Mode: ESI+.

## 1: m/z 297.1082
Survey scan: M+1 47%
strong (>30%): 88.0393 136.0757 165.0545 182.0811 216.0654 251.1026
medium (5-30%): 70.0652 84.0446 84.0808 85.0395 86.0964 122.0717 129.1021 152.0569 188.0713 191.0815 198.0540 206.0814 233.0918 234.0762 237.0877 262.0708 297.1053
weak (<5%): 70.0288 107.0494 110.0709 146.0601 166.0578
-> Unknown. Elutes at 1.8 min. CE 30.

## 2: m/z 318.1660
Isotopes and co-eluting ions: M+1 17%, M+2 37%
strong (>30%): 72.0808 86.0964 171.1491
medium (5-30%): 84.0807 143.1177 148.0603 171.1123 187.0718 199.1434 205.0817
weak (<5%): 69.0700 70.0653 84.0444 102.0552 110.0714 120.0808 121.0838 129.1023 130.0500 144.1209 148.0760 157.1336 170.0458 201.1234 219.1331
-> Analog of Leu-Glu (CC(C)CC(N)C(=O)NC(CCC(=O)O)C(=O)O); mass difference +57.0215, +C2H3NO. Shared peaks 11, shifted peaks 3. Ion C13H24N3O6+, neutral C13H23N3O6. The formula is firmer than the structure. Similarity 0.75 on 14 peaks. Elutes at 1.8 min. CE 30.

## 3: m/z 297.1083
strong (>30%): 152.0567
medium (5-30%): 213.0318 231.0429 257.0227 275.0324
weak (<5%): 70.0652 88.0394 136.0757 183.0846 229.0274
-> Unknown. Elutes at 1.8 min. CE 30.

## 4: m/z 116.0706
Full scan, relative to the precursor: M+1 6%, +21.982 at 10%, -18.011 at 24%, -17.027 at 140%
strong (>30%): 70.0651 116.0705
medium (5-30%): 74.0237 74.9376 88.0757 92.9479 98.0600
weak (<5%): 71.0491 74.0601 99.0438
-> Peaks explained: 74.0237 C2H4NO2+, 70.0651 C4H8N+. Composition C5H10NO2+; not identified further. Class: Carboxylic acids and derivatives. Possibly formed in the source. Estimated probability 1.00. Elutes at 1.8 min. CE 30.

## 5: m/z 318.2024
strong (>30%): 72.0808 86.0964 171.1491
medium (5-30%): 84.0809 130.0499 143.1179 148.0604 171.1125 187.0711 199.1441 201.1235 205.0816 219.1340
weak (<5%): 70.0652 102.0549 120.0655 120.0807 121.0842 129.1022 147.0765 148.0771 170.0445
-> Fragment formulas: 205.0816 C7H13N2O5+, 199.1441 C10H19N2O2+, 171.1491 C9H19N2O+, 148.0604 C5H10NO4+, 86.0964 C5H12N+, 72.0808 C4H10N+. Ion C14H28N3O5+, likely [M+H]+ of C14H27N3O5; structure open. Estimated probability 0.96. Elutes at 1.8 min. CE 30.

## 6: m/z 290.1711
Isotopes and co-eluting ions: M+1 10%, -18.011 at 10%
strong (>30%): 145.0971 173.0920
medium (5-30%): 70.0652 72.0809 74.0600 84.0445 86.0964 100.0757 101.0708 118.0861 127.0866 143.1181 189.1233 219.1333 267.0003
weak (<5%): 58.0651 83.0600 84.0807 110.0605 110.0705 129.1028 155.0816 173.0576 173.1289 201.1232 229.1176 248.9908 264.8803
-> Ion C12H24N3O5+, likely [M+H]+ of C12H23N3O5; structure open. Class: Carboxylic acids and derivatives. Estimated probability 0.99. Elutes at 1.8 min. CE 30.
Possible structures for C12H23N3O5 [M+H]+ (probability): Thr-Ala-Val, CC(NC(=O)C(N)C(C)O)C(=O)NC(C(=O)O)C(C)C, p=32% | something else, p=68%

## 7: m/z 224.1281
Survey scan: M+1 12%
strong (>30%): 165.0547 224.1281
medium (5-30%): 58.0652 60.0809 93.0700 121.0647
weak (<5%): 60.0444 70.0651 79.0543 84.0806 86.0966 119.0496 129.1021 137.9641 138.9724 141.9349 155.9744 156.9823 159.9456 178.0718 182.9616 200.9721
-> Fragment formulas: 165.0547 C9H9O3+, 121.0647 C8H9O+, 93.0700 C7H9+, 58.0652 C3H8N+. Composition C12H18NO3+; not identified further. Estimated probability 1.00. Elutes at 1.8 min. CE 30.

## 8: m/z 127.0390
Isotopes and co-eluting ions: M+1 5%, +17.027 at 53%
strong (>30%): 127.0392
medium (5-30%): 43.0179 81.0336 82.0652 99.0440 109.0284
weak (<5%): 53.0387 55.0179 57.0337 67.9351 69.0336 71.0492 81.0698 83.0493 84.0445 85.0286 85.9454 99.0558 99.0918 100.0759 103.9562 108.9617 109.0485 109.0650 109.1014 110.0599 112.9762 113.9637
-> Composition C6H7O3+; not identified further. Estimated probability 1.00. Elutes at 1.8 min. CE 30.

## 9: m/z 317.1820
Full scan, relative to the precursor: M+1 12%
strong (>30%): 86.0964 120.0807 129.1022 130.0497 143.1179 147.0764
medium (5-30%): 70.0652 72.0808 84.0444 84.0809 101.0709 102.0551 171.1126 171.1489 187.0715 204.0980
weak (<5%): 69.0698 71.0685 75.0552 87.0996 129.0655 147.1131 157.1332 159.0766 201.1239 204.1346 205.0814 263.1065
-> Ion C13H25N4O5+, likely [M+H]+ of C13H24N4O5; structure open. Estimated probability 0.96. Elutes at 1.8 min. CE 30.
Possible structures for C13H24N4O5 [M+H]+ (probability): Gly-Leu-Gln, CC(C)CC(NC(=O)CN)C(=O)NC(CCC(N)=O)C(=O)O, p=17% | Gly-Ile-Gln, CCC(C)C(NC(=O)CN)C(=O)NC(CCC(N)=O)C(=O)O, p=12% | something else, p=71%

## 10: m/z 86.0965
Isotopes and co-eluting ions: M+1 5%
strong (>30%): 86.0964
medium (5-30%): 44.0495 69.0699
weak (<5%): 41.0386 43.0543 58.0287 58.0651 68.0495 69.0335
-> Composition C5H12N+; not identified further. Estimated probability 1.00. Elutes at 1.8 min. CE 30.

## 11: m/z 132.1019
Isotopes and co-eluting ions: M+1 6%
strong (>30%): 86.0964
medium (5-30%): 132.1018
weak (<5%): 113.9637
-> Ion C6H14NO2+, likely [M+H]+ of C6H13NO2; structure open. Class: Carboxylic acids and derivatives. Estimated probability 0.99. Elutes at 1.8 min. CE 30.
Possible structures for C6H13NO2 [M+H]+ (probability): Leucine, CC(C)CC(N)C(=O)O, p=28% | Isoleucine, CCC(C)C(N)C(=O)O, p=8% | something else, p=64%

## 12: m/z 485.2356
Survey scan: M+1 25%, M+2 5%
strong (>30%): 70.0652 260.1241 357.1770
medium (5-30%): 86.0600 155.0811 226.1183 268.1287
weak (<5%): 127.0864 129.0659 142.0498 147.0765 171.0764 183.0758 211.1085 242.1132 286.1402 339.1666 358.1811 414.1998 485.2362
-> Ion C20H33N6O8+, likely [M+H]+ of C20H32N6O8; structure open. Class: Polypeptides. Estimated probability 0.96. Elutes at 1.8 min. CE 30.

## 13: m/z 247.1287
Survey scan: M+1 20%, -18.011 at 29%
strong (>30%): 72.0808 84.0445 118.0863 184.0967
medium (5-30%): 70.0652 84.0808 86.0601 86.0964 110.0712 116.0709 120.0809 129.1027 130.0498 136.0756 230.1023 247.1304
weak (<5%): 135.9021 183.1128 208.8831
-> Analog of gamma-Glutamylleucine (CC(C)CC(N=C(O)CCC(N)C(=O)O)C(=O)O); mass difference -14.0157, -CH2. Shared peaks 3, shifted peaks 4. Formula C10H18N2O5, [M+H]+. Likely change: one CH2 fewer (demethylated form or lower homolog). Treat the relationship as a lead only. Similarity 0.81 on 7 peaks. Elutes at 1.8 min. CE 30.

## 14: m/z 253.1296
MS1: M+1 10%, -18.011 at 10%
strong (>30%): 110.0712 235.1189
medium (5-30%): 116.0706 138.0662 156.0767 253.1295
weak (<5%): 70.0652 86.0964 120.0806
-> Composition C11H17N4O3+; not identified further. Class: Carboxylic acids and derivatives. Estimated probability 1.00. Elutes at 1.9 min. CE 30.

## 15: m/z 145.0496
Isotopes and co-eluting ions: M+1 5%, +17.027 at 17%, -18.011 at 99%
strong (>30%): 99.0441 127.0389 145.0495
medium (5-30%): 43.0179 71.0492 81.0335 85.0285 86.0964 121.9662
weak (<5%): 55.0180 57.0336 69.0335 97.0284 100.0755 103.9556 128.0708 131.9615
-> Peaks explained: 127.0389 C6H7O3+, 99.0441 C5H7O2+. Composition C6H9O4+; not identified further. Estimated probability 1.00. Elutes at 1.9 min. CE 30.

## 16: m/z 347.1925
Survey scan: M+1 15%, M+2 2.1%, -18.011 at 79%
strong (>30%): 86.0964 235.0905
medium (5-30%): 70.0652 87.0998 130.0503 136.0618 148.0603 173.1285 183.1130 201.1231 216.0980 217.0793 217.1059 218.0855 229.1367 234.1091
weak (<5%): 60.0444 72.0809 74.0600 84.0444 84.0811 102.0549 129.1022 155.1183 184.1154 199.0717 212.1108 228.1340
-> Main product ions: 216.0980 C8H14N3O4+, 173.1285 C8H17N2O2+, 148.0603 C5H10NO4+, 86.0964 C5H12N+. Ion C14H27N4O6+, likely [M+H]+ of C14H26N4O6; structure open. Estimated probability 0.94. Elutes at 1.9 min. CE 30.

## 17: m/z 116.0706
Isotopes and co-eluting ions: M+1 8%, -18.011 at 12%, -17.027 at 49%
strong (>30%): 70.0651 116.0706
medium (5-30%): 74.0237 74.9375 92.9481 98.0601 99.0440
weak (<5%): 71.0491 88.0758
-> Composition C5H10NO2+; not identified further. Class: Carboxylic acids and derivatives. Possibly formed in the source. Estimated probability 1.00. Elutes at 1.9 min. CE 30.

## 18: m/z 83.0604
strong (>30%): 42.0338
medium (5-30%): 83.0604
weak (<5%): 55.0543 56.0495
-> Composition C4H7N2+; not identified further. Estimated probability 0.99. Elutes at 1.9 min. CE 30.

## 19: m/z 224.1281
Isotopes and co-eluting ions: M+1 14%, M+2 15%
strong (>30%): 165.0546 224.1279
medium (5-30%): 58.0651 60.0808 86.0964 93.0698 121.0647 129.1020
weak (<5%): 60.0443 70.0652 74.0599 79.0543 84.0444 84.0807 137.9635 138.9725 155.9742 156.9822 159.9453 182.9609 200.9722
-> Composition C12H18NO3+; not identified further. Estimated probability 1.00. Elutes at 1.9 min. CE 30.

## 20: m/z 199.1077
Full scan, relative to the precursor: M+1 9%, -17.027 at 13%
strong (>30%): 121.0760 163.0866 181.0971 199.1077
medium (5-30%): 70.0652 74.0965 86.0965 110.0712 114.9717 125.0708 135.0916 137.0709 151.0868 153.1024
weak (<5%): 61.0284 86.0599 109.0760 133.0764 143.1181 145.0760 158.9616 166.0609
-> Fragments: 181.0971 C9H13N2O2+, 163.0866 C9H11N2O+. Composition C9H15N2O3+; not identified further. Class: Diazines. Estimated probability 1.00. Elutes at 1.9 min. CE 30.

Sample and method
Source: Lacticaseibacillus casei
Acquired on: Thermo Orbitrap Exploris 120
Genotype: wild type
Dose: 1.5 mM
Treatment: hydrogen peroxide oxidative stress
Material: bacterial cells
Medium: MRS
Method: positive ion mode, reversed phase
Time: 2 hours
Title: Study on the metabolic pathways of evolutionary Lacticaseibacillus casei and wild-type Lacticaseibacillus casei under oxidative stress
